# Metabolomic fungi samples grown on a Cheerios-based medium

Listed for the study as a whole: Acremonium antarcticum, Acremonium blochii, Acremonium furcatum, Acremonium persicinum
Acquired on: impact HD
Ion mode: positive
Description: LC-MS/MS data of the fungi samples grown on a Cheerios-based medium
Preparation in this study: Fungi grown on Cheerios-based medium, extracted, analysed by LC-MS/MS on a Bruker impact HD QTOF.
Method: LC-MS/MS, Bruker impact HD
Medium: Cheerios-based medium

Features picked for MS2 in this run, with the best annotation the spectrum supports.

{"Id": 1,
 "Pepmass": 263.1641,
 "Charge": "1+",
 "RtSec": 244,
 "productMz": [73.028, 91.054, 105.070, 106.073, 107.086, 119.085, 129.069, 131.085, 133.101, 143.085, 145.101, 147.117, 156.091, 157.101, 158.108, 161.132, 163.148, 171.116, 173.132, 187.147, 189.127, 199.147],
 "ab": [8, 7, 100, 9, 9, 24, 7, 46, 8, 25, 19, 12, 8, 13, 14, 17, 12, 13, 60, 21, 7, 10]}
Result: Ion formula C16H23O3+; adduct and structure open.
Peaks: m/z 199.147 C15H19+ (CH2O2 + H2O lost); m/z 189.127 C13H17O+ (C3H6O2 lost); m/z 187.147 C14H19+ (C2H4O3 lost); m/z 171.116 C13H15+ (C3H8O3 lost); m/z 163.148 C12H19+; m/z 161.132 C12H17+; m/z 157.101 C12H13+; m/z 147.117 C11H15+; m/z 145.101 C11H13+; m/z 143.085 C11H11+; m/z 133.101 C10H13+; m/z 131.085 C10H11+; m/z 129.069 C10H9+; m/z 119.085 C9H11+; m/z 107.086 C8H11+; m/z 105.070 C8H9+; m/z 91.054 C7H7+; m/z 73.028 C3H5O2+

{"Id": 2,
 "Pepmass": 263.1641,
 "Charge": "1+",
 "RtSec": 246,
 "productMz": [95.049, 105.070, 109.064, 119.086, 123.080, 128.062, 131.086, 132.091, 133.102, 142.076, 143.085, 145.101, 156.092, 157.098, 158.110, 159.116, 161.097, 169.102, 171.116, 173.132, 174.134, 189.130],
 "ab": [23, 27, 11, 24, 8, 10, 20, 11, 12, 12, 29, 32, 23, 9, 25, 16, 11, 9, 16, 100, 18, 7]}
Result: Ion formula C16H23O3+; adduct and structure open.
Peaks: m/z 171.116 C13H15+ (C3H8O3 lost); m/z 169.102 C13H13+ (C3H10O3 lost); m/z 159.116 C12H15+; m/z 145.101 C11H13+; m/z 143.085 C11H11+; m/z 131.086 C10H11+; m/z 119.086 C9H11+; m/z 109.064 C7H9O+; m/z 105.070 C8H9+; m/z 95.049 C6H7O+

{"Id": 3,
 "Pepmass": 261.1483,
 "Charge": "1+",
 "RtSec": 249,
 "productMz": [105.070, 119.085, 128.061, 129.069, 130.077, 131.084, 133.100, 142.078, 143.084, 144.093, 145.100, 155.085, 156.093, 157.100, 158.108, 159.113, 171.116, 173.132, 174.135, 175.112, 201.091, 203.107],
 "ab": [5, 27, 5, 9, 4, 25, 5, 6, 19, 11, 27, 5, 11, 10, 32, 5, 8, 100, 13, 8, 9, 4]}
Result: Ion formula C16H21O3+; adduct and structure open.
Peaks: m/z 201.091 C13H13O2+ (C3H8O lost); m/z 175.112 C12H15O+ (C4H6O2 lost); m/z 171.116 C13H15+ (C3H6O3 lost); m/z 157.100 C12H13+; m/z 155.085 C12H11+; m/z 145.100 C11H13+; m/z 143.084 C11H11+; m/z 133.100 C10H13+; m/z 131.084 C10H11+; m/z 129.069 C10H9+; m/z 119.085 C9H11+; m/z 105.070 C8H9+

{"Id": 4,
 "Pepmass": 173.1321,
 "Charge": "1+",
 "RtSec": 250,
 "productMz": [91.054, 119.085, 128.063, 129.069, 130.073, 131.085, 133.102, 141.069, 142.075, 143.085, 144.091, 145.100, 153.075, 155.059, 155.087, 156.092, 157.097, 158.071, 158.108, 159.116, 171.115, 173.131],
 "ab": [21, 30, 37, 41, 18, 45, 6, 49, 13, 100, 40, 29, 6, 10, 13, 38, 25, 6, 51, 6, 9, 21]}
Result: Ion formula C13H17+; adduct and structure open.
Peaks: m/z 159.116 C12H15+ (CH2 lost); m/z 145.100 C11H13+ (C2H4 lost); m/z 143.085 C11H11+ (C2H6 lost); m/z 131.085 C10H11+ (C3H6 lost); m/z 129.069 C10H9+ (C3H8 lost); m/z 119.085 C9H11+ (C4H6 lost); m/z 91.054 C7H7+ (C6H10 lost)

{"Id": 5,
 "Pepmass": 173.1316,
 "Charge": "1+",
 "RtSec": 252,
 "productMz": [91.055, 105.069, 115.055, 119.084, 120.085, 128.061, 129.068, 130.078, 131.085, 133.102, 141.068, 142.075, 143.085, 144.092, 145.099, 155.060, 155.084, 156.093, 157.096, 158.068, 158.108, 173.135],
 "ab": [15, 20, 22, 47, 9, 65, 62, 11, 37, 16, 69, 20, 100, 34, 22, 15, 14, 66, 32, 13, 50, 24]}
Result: Ion formula C13H17+; adduct and structure open.
Peaks: m/z 143.085 C11H11+ (C2H6 lost); m/z 133.102 C10H13+ (C3H4 lost); m/z 131.085 C10H11+ (C3H6 lost); m/z 129.068 C10H9+ (C3H8 lost); m/z 115.055 C9H7+ (C4H10 lost); m/z 105.069 C8H9+ (C5H8 lost); m/z 91.055 C7H7+ (C6H10 lost)

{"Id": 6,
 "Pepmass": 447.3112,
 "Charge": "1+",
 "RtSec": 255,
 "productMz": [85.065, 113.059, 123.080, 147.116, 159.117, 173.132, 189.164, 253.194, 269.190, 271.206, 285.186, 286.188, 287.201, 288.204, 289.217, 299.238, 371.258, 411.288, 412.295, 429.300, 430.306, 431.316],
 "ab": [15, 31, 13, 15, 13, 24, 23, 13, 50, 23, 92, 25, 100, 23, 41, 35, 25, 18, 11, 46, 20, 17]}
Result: Ion formula probably C27H43O5+.
Peaks: m/z 429.300 C27H41O4+ (H2O lost); m/z 411.288 C27H39O3+ (2 H2O lost); m/z 371.258 C24H35O3+ (C3H8O2 lost); m/z 299.238 C21H31O+; m/z 289.217 C19H29O2+; m/z 287.201 C19H27O2+; m/z 285.186 C19H25O2+; m/z 271.206 C19H27O+; m/z 269.190 C19H25O+; m/z 253.194 C19H25+; m/z 189.164 C14H21+; m/z 159.117 C12H15+; m/z 147.116 C11H15+; m/z 113.059 C6H9O2+; m/z 85.065 C5H9O+

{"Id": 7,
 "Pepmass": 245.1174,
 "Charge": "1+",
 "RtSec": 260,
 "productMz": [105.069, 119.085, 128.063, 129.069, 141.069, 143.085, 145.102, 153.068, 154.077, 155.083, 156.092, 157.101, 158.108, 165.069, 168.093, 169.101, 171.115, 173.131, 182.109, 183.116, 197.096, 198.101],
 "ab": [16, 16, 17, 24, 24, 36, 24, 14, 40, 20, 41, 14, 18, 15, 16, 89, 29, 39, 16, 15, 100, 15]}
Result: Ion formula C15H17O3+; adduct and structure open.
Peaks: m/z 197.096 C14H13O+ (CH4O2 lost); m/z 183.116 C14H15+ (CH2O3 lost); m/z 171.115 C13H15+ (C2H2O3 lost); m/z 169.101 C13H13+ (C2H4O3 lost); m/z 165.069 C13H9+ (C2H8O3 lost); m/z 157.101 C12H13+ (C3H4O3 lost); m/z 145.102 C11H13+; m/z 143.085 C11H11+; m/z 141.069 C11H9+; m/z 129.069 C10H9+; m/z 119.085 C9H11+; m/z 105.069 C8H9+

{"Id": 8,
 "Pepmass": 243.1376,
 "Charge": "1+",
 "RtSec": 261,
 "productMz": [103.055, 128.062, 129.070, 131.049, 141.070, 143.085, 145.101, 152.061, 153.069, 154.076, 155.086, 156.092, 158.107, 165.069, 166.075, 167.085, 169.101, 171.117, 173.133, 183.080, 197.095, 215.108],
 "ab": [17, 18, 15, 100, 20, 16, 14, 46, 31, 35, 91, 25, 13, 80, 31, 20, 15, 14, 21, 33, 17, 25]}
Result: Ion formula C16H19O2+; adduct and structure open.
Peaks: m/z 215.108 C14H15O2+ (C2H4 lost); m/z 197.095 C14H13O+ (C2H6O lost); m/z 183.080 C13H11O+ (C3H8O lost); m/z 171.117 C13H15+ (C3H4O2 lost); m/z 169.101 C13H13+ (C3H6O2 lost); m/z 167.085 C13H11+ (C3H8O2 lost); m/z 165.069 C13H9+ (C3H10O2 lost); m/z 155.086 C12H11+ (C4H8O2 lost); m/z 153.069 C12H9+ (C4H10O2 lost); m/z 145.101 C11H13+ (C5H6O2 lost); m/z 143.085 C11H11+; m/z 141.070 C11H9+; m/z 131.049 C9H7O+; m/z 129.070 C10H9+; m/z 103.055 C8H7+

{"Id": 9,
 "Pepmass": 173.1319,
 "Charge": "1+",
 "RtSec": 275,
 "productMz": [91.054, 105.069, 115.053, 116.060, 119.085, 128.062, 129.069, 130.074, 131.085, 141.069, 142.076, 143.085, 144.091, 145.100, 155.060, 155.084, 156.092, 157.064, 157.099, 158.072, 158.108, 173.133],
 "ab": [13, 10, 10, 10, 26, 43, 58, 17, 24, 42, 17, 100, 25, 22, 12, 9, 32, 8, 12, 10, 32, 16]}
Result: Ion formula C13H17+; adduct and structure open.
Peaks: m/z 145.100 C11H13+ (C2H4 lost); m/z 143.085 C11H11+ (C2H6 lost); m/z 131.085 C10H11+ (C3H6 lost); m/z 129.069 C10H9+ (C3H8 lost); m/z 119.085 C9H11+ (C4H6 lost); m/z 115.053 C9H7+ (C4H10 lost); m/z 105.069 C8H9+ (C5H8 lost); m/z 91.054 C7H7+ (C6H10 lost)

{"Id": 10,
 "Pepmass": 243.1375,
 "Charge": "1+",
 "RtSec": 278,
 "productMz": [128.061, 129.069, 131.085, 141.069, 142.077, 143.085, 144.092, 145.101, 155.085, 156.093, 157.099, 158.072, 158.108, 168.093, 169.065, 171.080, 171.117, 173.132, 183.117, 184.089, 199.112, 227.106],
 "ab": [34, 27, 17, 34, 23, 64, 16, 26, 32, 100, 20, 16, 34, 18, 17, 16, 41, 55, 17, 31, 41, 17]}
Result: Ion formula probably C16H19O2+.
Peaks: m/z 227.106 C15H15O2+ (CH4 lost); m/z 199.112 C14H15O+ (C2H4O lost); m/z 183.117 C14H15+ (C2H4O2 lost); m/z 171.117 C13H15+ (C3H4O2 lost); m/z 171.080 C12H11O+ (C4H8O lost); m/z 169.065 C12H9O+ (C4H10O lost); m/z 155.085 C12H11+ (C4H8O2 lost); m/z 145.101 C11H13+ (C5H6O2 lost); m/z 143.085 C11H11+; m/z 141.069 C11H9+; m/z 131.085 C10H11+; m/z 129.069 C10H9+

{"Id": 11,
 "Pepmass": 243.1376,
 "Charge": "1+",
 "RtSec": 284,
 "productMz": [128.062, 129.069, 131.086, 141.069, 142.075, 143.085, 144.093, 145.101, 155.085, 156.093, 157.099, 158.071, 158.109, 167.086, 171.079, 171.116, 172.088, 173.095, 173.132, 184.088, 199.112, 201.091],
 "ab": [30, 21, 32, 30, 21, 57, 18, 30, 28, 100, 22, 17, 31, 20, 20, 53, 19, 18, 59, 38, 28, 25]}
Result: Ion formula probably C16H19O2+.
Peaks: m/z 201.091 C13H13O2+ (C3H6 lost); m/z 199.112 C14H15O+ (C2H4O lost); m/z 173.095 C12H13O+ (C4H6O lost); m/z 171.116 C13H15+ (C3H4O2 lost); m/z 171.079 C12H11O+ (C4H8O lost); m/z 167.086 C13H11+ (C3H8O2 lost); m/z 155.085 C12H11+ (C4H8O2 lost); m/z 145.101 C11H13+ (C5H6O2 lost); m/z 143.085 C11H11+; m/z 141.069 C11H9+; m/z 131.086 C10H11+; m/z 129.069 C10H9+

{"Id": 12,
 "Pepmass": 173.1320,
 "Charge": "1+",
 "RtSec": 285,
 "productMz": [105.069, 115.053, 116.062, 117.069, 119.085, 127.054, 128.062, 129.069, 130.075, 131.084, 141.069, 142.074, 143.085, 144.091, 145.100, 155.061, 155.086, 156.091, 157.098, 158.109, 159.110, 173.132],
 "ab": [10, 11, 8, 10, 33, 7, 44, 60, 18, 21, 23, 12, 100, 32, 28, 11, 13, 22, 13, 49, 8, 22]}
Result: Ion formula C13H17+; adduct and structure open.
Peaks: m/z 145.100 C11H13+ (C2H4 lost); m/z 143.085 C11H11+ (C2H6 lost); m/z 131.084 C10H11+ (C3H6 lost); m/z 129.069 C10H9+ (C3H8 lost); m/z 119.085 C9H11+ (C4H6 lost); m/z 117.069 C9H9+ (C4H8 lost); m/z 115.053 C9H7+ (C4H10 lost); m/z 105.069 C8H9+ (C5H8 lost)

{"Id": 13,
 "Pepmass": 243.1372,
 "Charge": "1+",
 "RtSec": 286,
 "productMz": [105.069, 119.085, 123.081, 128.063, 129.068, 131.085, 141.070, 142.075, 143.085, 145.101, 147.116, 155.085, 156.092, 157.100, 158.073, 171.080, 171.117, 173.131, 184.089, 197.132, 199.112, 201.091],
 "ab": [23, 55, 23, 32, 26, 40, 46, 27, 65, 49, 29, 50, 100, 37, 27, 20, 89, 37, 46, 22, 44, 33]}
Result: Ion formula probably C16H19O2+.
Peaks: m/z 201.091 C13H13O2+ (C3H6 lost); m/z 199.112 C14H15O+ (C2H4O lost); m/z 197.132 C15H17+ (CH2O2 lost); m/z 171.117 C13H15+ (C3H4O2 lost); m/z 171.080 C12H11O+ (C4H8O lost); m/z 157.100 C12H13+ (C4H6O2 lost); m/z 155.085 C12H11+ (C4H8O2 lost); m/z 147.116 C11H15+ (C5H4O2 lost); m/z 145.101 C11H13+ (C5H6O2 lost); m/z 143.085 C11H11+; m/z 141.070 C11H9+; m/z 131.085 C10H11+; m/z 119.085 C9H11+; m/z 105.069 C8H9+

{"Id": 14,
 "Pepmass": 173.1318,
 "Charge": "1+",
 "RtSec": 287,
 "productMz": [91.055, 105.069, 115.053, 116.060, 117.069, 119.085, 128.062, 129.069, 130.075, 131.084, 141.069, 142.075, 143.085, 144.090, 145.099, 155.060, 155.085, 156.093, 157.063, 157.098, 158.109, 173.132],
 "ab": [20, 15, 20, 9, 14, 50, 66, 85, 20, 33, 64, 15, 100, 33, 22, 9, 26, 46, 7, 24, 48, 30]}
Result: Ion formula C13H17+; adduct and structure open.
Peaks: m/z 143.085 C11H11+ (C2H6 lost); m/z 131.084 C10H11+ (C3H6 lost); m/z 129.069 C10H9+ (C3H8 lost); m/z 119.085 C9H11+ (C4H6 lost); m/z 117.069 C9H9+ (C4H8 lost); m/z 115.053 C9H7+ (C4H10 lost); m/z 105.069 C8H9+ (C5H8 lost); m/z 91.055 C7H7+ (C6H10 lost)

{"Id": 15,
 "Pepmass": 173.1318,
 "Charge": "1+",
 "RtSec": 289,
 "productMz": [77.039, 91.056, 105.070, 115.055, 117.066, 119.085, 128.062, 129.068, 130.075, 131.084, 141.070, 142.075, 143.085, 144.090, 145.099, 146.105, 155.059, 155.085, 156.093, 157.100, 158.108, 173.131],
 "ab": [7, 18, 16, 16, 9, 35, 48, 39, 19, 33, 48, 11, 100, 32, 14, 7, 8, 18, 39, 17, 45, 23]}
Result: Ion formula C13H17+; adduct and structure open.
Peaks: m/z 157.100 C12H13+ (CH4 lost); m/z 143.085 C11H11+ (C2H6 lost); m/z 131.084 C10H11+ (C3H6 lost); m/z 129.068 C10H9+ (C3H8 lost); m/z 119.085 C9H11+ (C4H6 lost); m/z 115.055 C9H7+ (C4H10 lost); m/z 105.070 C8H9+ (C5H8 lost); m/z 77.039 C6H5+ (C7H12 lost)

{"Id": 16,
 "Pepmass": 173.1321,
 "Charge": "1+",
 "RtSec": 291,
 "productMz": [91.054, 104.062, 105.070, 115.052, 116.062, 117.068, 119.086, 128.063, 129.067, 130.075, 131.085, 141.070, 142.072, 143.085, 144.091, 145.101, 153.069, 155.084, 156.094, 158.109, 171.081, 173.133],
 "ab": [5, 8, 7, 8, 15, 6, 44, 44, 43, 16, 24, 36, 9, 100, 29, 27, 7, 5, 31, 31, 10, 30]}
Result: Ion formula C13H17+; adduct and structure open.
Peaks: m/z 145.101 C11H13+ (C2H4 lost); m/z 143.085 C11H11+ (C2H6 lost); m/z 131.085 C10H11+ (C3H6 lost); m/z 119.086 C9H11+ (C4H6 lost); m/z 105.070 C8H9+ (C5H8 lost); m/z 91.054 C7H7+ (C6H10 lost)

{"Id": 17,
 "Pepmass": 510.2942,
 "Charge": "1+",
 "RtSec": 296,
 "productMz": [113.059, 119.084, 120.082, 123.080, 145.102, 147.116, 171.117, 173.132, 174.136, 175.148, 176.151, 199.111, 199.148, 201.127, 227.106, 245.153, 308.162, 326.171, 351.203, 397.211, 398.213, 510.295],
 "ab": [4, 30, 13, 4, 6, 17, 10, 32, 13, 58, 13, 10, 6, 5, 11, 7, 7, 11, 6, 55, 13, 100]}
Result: C27H41N3NaO5+; most likely C27H41N3O5 as [M+Na]+. No structure assigned. Another ion of the same compound would help confirm this.
Peaks: m/z 510.295 C27H41N3NaO5+ (precursor); m/z 351.203 C20H28N2NaO2+; m/z 245.153 C16H21O2+; m/z 227.106 C15H15O2+; m/z 201.127 C14H17O+; m/z 199.148 C15H19+; m/z 199.111 C14H15O+; m/z 175.148 C13H19+; m/z 171.117 C13H15+; m/z 147.116 C11H15+; m/z 145.102 C11H13+; m/z 120.082 C8H10N+; m/z 119.084 C9H11+; m/z 113.059 C6H9O2+

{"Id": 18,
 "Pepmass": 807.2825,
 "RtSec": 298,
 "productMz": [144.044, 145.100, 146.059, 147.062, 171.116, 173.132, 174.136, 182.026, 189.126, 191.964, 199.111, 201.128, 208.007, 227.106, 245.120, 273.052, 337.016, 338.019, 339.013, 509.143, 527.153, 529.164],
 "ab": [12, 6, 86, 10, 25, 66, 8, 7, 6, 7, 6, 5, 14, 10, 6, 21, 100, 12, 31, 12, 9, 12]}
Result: No confident match or formula.

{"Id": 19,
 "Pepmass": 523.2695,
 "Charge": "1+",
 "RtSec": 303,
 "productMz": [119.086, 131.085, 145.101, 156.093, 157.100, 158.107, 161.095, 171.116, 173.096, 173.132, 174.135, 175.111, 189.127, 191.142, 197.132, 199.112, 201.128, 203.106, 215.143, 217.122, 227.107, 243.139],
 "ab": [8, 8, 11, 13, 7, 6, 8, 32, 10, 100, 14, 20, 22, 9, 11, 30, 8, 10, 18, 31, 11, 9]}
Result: Ion formula C31H39O7+; adduct and structure open. Another ion of the same compound would help confirm this.
Peaks: m/z 243.139 C16H19O2+; m/z 227.107 C15H15O2+; m/z 217.122 C14H17O2+; m/z 215.143 C15H19O+; m/z 203.106 C13H15O2+; m/z 201.128 C14H17O+; m/z 199.112 C14H15O+; m/z 197.132 C15H17+; m/z 191.142 C13H19O+; m/z 189.127 C13H17O+; m/z 175.111 C12H15O+; m/z 173.096 C12H13O+; m/z 171.116 C13H15+; m/z 161.095 C11H13O+; m/z 157.100 C12H13+; m/z 145.101 C11H13+; m/z 131.085 C10H11+; m/z 119.086 C9H11+

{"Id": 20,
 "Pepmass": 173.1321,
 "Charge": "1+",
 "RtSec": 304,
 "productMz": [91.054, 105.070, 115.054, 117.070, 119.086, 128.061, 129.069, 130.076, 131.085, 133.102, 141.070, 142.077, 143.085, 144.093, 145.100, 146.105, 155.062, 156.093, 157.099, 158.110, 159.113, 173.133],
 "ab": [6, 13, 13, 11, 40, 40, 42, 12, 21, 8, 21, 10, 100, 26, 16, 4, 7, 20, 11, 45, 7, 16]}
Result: Ion formula C13H17+; adduct and structure open.
Peaks: m/z 145.100 C11H13+ (C2H4 lost); m/z 143.085 C11H11+ (C2H6 lost); m/z 131.085 C10H11+ (C3H6 lost); m/z 129.069 C10H9+ (C3H8 lost); m/z 119.086 C9H11+ (C4H6 lost); m/z 117.070 C9H9+ (C4H8 lost); m/z 115.054 C9H7+ (C4H10 lost); m/z 105.070 C8H9+ (C5H8 lost); m/z 91.054 C7H7+ (C6H10 lost)
